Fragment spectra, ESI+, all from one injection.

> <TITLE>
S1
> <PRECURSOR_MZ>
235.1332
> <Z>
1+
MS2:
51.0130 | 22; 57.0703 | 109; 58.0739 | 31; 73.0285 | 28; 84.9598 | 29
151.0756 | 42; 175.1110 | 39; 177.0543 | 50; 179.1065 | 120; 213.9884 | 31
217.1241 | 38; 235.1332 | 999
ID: Ion formula C14H19O3+; adduct and structure open. Confidence 1.00. Retention time: 286 s.
Annotated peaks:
- 57.0703: C4H9+
- 73.0285: C3H5O2+
- 151.0756: C9H11O2+ (C5H8O lost)
- 175.1110: C12H15O+ (C2H4O2 lost)
- 177.0543: C10H9O3+ (C4H10 lost)
- 179.1065: C11H15O2+ (C3H4O lost)
- 235.1332: precursor

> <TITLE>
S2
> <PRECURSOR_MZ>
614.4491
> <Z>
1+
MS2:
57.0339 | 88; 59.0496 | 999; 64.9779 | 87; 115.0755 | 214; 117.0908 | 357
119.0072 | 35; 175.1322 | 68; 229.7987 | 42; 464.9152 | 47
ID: Ion C30H64NO11+, likely [M+NH4]+ of C30H60O11; structure open. Confidence 0.95. Retention time: 286 s.
Annotated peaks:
- 57.0339: C3H5O+
- 59.0496: C3H7O+
- 115.0755: C6H11O2+
- 117.0908: C6H13O2+
- 175.1322: C9H19O3+
Chance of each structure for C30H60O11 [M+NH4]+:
- CC(O)COC(C)COC(C)COC(C)COC(C)COC(C)COC(C)COC(C)COC(C)COCC1CO1 (in silico), p=0.16
- CC(CO)OCC(C)OCC(C)OCC(C)OCC(C)OCC(C)OCC(C)OCC(C)OCC(C)OCC1CO1 (in silico), p=0.06
- none of these, p=0.78

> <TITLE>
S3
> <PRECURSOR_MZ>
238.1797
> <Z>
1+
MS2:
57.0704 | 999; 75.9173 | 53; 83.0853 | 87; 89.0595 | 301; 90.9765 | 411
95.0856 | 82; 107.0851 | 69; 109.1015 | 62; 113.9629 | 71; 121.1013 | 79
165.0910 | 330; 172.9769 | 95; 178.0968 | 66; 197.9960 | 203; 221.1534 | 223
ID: Ion formula C14H24NO2+; adduct and structure open. Confidence 0.94. Retention time: 309 s.
Annotated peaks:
- 57.0704: C4H9+
- 83.0853: C6H11+
- 95.0856: C7H11+
- 107.0851: C8H11+
- 109.1015: C8H13+
- 121.1013: C9H13+
- 165.0910: C10H13O2+ (C4H11N lost)
- 221.1534: C14H21O2+ (NH3 lost)

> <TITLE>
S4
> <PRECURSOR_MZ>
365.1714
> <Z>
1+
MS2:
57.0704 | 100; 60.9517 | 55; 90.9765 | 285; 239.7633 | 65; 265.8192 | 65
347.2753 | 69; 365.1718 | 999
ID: Unknown. Retention time: 276 s.

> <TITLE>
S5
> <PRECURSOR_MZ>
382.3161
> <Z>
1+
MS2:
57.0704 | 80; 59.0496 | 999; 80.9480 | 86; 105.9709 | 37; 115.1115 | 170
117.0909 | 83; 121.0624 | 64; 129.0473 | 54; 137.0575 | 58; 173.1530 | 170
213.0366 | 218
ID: Ion C19H44NO6+, likely [M+NH4]+ of C19H40O6; structure open. Likely class: Organooxygen compounds. Confidence 0.95. Retention time: 294 s.
Annotated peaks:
- 57.0704: C4H9+
- 59.0496: C3H7O+
- 115.1115: C7H15O+
- 117.0909: C6H13O2+
- 173.1530: C10H21O2+
Chance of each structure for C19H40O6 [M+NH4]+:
- 5,8,11,14-tetramethyl-4,7,10,13,16-pentaoxaicosan-2-ol, CCCCOCC(C)OCC(C)OCC(C)OCC(C)OCC(C)O, p=0.21
- CCCCOC(C)COC(C)COC(C)COC(C)COC(C)CO, p=0.10
- CC(C)COC(C)COC(C)COC(C)COC(C)COC(C)CO, p=0.06
- none of these, p=0.63

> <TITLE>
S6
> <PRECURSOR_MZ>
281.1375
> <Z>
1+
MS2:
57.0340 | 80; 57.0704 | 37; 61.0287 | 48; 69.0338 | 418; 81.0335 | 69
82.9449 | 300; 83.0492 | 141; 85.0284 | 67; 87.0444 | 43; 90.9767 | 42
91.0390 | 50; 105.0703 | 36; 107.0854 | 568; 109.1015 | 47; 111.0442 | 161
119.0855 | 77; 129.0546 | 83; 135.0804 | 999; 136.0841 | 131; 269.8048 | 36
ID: Ion formula C15H21O5+; adduct and structure open. Confidence 1.00. Retention time: 292 s.
Annotated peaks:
- 57.0340: C3H5O+
- 61.0287: C2H5O2+
- 69.0338: C4H5O+
- 81.0335: C5H5O+
- 83.0492: C5H7O+
- 85.0284: C4H5O2+
- 87.0444: C4H7O2+
- 91.0390: C3H7O3+
- 107.0854: C8H11+
- 109.1015: C8H13+
- 111.0442: C6H7O2+
- 119.0855: C9H11+
- 129.0546: C6H9O3+
- 135.0804: C9H11O+
Chance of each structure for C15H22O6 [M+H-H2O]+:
- Cc1ccc(C2OC(CO)C(O)C(C(O)CO)O2)cc1C, p=0.27
- Cc1ccc(C2OCC(O)C(C(O)C(O)CO)O2)cc1C, p=0.09
- Cc1ccc(C2OCC(O)C(C(O)C(O)CO)O2)c(C)c1, p=0.07
- none of these, p=0.57

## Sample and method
Instrument: Q Exactive
Study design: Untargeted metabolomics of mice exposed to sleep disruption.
Run details: run type: blank; method: C18 reversed-phase UHPLC, positive mode, Q Exactive
Title: ONR MouseStudy
Tags: Sleep disruption
